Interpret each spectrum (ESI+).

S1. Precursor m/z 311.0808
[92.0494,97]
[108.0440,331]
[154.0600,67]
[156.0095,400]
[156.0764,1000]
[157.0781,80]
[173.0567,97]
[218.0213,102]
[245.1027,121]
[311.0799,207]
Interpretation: Level 2: Sulfadimethoxine | C12H14N4O4S | [M+H]+ | COc1cc(NS(=O)(=O)c2ccc(N)cc2)nc(OC)n1 Alternative with the same formula: Sulfadoxine (COc1ncnc(NS(=O)(=O)c2ccc(N)cc2)c1OC). Class: Benzene and substituted derivatives. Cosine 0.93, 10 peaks. tR 3.8 min.
Fragment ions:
- 92.0494 C6H6N+
- 108.0440 C6H6NO+
- 154.0600 C6H8N3O2+ loss of C6H7NO2S
- 156.0764 C6H10N3O2+ loss of C6H5NO2S
- 173.0567 C6H9N2O4+ loss of C6H6N2S
- 245.1027 C12H13N4O2+ loss of H2O2S
- 311.0799 C12H15N4O4S+ precursor

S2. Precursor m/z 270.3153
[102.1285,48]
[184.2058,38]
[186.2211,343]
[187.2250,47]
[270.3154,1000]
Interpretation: The ion is C18H40N+. Class: Organonitrogen compounds. tR 6.0 min.
Fragment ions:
- 102.1285 C6H16N+ loss of C12H24
- 184.2058 C12H26N+ loss of C6H14
- 186.2211 C12H28N+ loss of C6H12
- 270.3154 C18H40N+ precursor

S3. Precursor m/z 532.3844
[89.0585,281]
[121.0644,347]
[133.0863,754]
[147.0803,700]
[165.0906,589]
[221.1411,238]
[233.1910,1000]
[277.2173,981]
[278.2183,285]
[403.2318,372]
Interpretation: The ion is C28H54NO8+. Class: Benzene and substituted derivatives. tR 6.7 min.
Fragment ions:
- 121.0644 C8H9O+
- 147.0803 C10H11O+
- 165.0906 C10H13O2+
- 233.1910 C16H25O+
- 277.2173 C18H29O2+
- 403.2318 C20H35O8+ loss of C8H19N

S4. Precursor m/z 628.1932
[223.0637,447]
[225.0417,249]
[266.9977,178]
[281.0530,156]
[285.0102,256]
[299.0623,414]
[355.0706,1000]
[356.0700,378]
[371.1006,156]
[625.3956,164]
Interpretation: Level 4: C27H34NO16+. tR 8.8 min.
Fragment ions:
- 266.9977 C7H7O11+
- 285.0102 C7H9O12+
- 299.0623 C9H15O11+
- 355.0706 C8H19O15+

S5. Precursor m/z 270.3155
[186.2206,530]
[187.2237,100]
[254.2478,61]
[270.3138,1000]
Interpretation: The ion is C18H40N+. Class: Organonitrogen compounds. tR 10.2 min.
Fragment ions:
- 186.2206 C12H28N+ loss of C6H12
- 270.3138 C18H40N+ precursor

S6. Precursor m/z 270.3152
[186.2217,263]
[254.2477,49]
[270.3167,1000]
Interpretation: The ion is C18H40N+. Class: Organonitrogen compounds. tR 10.7 min.
Fragment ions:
- 186.2217 C12H28N+ loss of C6H12
- 270.3167 C18H40N+ precursor

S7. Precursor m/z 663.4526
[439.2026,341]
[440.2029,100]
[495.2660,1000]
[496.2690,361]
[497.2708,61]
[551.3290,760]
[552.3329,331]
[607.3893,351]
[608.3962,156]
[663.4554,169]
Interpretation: Level 2: Tris(2,4-di-tert-butylphenyl)phosphate | C42H63O4P | [M+H]+ | CC(C)(C)c1ccc(OP(=O)(Oc2ccc(C(C)(C)C)cc2C(C)(C)C)Oc2ccc(C(C)(C)C)cc2C(C)(C)C)c(C(C)(C)C)c1. Class: Organic acids and derivatives > Organic phosphoric acids and derivatives. tR 10.9 min.
Fragment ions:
- 439.2026 C26H32O4P+
- 495.2660 C30H40O4P+ loss of C12H24
- 551.3290 C34H48O4P+ loss of C8H16
- 607.3893 C38H56O4P+ loss of C4H8
- 663.4554 C42H64O4P+ precursor

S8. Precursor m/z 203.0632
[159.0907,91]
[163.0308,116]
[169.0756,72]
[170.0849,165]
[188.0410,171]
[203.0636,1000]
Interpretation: C11H11N2S+; most likely C11H10N2S as [M+H]+. No structure assigned. Class: Benzimidazoles. tR 12.0 min.
Ranked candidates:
- 1,6-dimethyl-[1,3]thiazolo[3,2-a]benzimidazole, Cc1ccc2c(c1)nc1scc(C)n12 as [M+H]+: 0.27
- 1,4-dimethyl-[1,3]thiazolo[3,2-a]benzimidazol-4-ium, Cc1csc2n1c1ccccc1[n+]2C as [M]+: 0.15
- Cc1ccc2nc3scc(C)n3c2c1 as [M+H]+ (in silico): 0.10
- not listed: 0.48
Fragment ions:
- 159.0907 C10H11N2+ loss of CS
- 163.0308 C8H7N2S+ loss of C3H4
- 169.0756 C11H9N2+ loss of H2S
- 203.0636 C11H11N2S+ precursor

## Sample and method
Mass spectrometer: maXis
Method: C18 RP-UHPLC, Bruker maXis Impact
Run type: blank
Study: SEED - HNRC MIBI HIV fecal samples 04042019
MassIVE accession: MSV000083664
